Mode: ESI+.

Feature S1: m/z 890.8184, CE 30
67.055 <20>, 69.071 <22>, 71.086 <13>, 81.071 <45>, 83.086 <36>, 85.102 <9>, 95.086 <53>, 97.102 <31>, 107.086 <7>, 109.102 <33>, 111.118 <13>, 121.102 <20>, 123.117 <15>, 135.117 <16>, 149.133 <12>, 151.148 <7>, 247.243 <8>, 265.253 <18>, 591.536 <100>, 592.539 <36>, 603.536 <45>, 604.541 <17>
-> triacylglycerol; TG 53:2; C56H104O6; [M+NH4]+. Elutes at 2890 s.
Peaks:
67.055: C5H7+
69.071: C5H9+
71.086: C5H11+
81.071: C6H9+
83.086: C6H11+
85.102: C6H13+
95.086: C7H11+
97.102: C7H13+
107.086: C8H11+
109.102: C8H13+
111.118: C8H15+
121.102: C9H13+
123.117: C9H15+
135.117: C10H15+
149.133: C11H17+
151.148: C11H19+
247.243: C18H31+
265.253: C18H33O+
591.536: C38H71O4+
603.536: C39H71O4+

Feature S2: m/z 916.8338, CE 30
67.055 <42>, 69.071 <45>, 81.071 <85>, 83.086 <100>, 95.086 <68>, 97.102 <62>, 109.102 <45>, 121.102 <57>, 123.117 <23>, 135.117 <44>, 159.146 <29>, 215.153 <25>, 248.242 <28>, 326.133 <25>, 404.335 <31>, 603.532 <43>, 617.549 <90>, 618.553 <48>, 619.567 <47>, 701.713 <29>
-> The ion is C58H110NO6+. Elutes at 2892 s.
Peaks:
67.055: C5H7+
69.071: C5H9+
81.071: C6H9+
83.086: C6H11+
95.086: C7H11+
97.102: C7H13+
109.102: C8H13+
121.102: C9H13+
123.117: C9H15+
135.117: C10H15+
619.567: C40H75O4+

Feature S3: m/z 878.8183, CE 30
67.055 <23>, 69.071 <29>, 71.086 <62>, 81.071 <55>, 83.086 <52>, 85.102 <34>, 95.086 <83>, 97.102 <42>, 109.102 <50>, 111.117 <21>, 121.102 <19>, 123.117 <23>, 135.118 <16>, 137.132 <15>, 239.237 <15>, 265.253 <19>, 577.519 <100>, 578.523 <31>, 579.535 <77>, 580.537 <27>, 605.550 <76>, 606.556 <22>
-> [M+NH4]+ of TG 52:1, C55H104O6 (rule-based lipid annotation). Only the total of carbons and double bonds is known. Elutes at 2919 s.
Peaks:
67.055: C5H7+
69.071: C5H9+
71.086: C5H11+
81.071: C6H9+
83.086: C6H11+
85.102: C6H13+
95.086: C7H11+
97.102: C7H13+
109.102: C8H13+
111.117: C8H15+
121.102: C9H13+
123.117: C9H15+
135.118: C10H15+
137.132: C10H17+
239.237: C16H31O+
265.253: C18H33O+
577.519: C37H69O4+
579.535: C37H71O4+

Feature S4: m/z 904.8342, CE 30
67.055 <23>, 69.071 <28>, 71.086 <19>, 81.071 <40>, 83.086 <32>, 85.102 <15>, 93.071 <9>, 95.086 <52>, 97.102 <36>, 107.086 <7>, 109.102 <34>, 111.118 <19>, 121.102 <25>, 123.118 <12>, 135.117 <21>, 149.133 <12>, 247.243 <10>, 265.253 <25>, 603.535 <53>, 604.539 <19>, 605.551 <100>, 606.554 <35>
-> [M+NH4]+ of TG 54:2, C57H106O6 (rule-based lipid annotation). Elutes at 2921 s.
Peaks:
67.055: C5H7+
69.071: C5H9+
71.086: C5H11+
81.071: C6H9+
83.086: C6H11+
85.102: C6H13+
93.071: C7H9+
95.086: C7H11+
97.102: C7H13+
107.086: C8H11+
109.102: C8H13+
111.118: C8H15+
121.102: C9H13+
123.118: C9H15+
135.117: C10H15+
149.133: C11H17+
247.243: C18H31+
265.253: C18H33O+
603.535: C39H71O4+
605.551: C39H73O4+

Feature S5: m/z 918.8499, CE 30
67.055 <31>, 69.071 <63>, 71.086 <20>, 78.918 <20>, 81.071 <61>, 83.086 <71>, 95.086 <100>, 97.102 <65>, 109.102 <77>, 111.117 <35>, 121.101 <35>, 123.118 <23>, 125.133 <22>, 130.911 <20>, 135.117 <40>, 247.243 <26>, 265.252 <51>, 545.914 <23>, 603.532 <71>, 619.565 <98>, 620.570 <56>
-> Likely formula C58H108O6 ([M+NH4]+, ion C58H112NO6+). Elutes at 2928 s.
Peaks:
67.055: C5H7+
69.071: C5H9+
71.086: C5H11+
81.071: C6H9+
83.086: C6H11+
95.086: C7H11+
97.102: C7H13+
109.102: C8H13+
111.117: C8H15+
121.101: C9H13+
123.118: C9H15+
125.133: C9H17+
135.117: C10H15+
247.243: C18H31+

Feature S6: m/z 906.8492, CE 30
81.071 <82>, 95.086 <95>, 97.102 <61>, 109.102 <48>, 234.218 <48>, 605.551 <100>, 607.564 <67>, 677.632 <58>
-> Likely formula C57H108O6 ([M+NH4]+, ion C57H112NO6+). Likely class: Glycerolipids. Elutes at 2955 s.
Peaks:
81.071: C6H9+
95.086: C7H11+
97.102: C7H13+
109.102: C8H13+
605.551: C39H73O4+

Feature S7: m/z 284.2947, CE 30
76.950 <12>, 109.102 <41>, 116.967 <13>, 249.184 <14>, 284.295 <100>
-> The ion is C18H38NO+. Elutes at 2975 s.
Peaks:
109.102: C8H13+
284.295: C18H38NO+ precursor

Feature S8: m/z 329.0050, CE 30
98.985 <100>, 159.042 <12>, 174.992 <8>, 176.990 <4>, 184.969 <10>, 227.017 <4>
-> No confident match or formula. Elutes at 3090 s.

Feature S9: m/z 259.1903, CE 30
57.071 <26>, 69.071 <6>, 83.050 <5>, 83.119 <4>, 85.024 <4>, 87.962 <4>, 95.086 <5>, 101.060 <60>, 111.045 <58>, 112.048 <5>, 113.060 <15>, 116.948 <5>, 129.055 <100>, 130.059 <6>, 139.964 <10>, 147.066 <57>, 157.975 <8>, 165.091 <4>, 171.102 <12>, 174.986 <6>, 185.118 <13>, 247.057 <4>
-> [M+H]+ of C14H26O4. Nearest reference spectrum dibutyladipate, C(=O)(CCCCC(=O)OCCCC)OCCCC; the fit is partial, so an isomer is as likely. Elutes at 3135 s.
Peaks:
57.071: C4H9+
69.071: C5H9+
83.050: C5H7O+
101.060: C5H9O2+
111.045: C6H7O2+
129.055: C6H9O3+
147.066: C6H11O4+
185.118: C10H17O3+ loss of C4H10O

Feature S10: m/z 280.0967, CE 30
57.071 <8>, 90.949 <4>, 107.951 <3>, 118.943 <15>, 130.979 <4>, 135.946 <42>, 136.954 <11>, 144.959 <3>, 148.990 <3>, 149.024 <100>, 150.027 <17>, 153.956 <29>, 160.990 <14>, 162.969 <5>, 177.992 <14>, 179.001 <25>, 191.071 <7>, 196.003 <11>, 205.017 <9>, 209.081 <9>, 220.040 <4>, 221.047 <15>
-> Not annotated. Elutes at 3182 s.

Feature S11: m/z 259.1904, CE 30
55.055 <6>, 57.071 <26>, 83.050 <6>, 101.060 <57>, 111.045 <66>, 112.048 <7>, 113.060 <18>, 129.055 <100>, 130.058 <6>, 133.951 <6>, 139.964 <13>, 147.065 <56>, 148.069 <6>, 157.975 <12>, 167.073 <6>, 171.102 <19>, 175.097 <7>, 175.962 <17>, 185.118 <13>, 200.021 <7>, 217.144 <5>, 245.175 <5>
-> Level 3: C14H26O4 | [M+H]+ | dibutyladipate or isomer | CCCCOC(=O)CCCCC(=O)OCCCC. Elutes at 3383 s.
Peaks:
55.055: C4H7+
57.071: C4H9+
83.050: C5H7O+
101.060: C5H9O2+
111.045: C6H7O2+
129.055: C6H9O3+
147.065: C6H11O4+
185.118: C10H17O3+ loss of C4H10O

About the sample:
Study organism: Reticulitermes speratus
MS platform: Q Exactive
Run details: sex: female; tissue: Secondary queen midgut content; organism: Reticulitermes speratus
Accession: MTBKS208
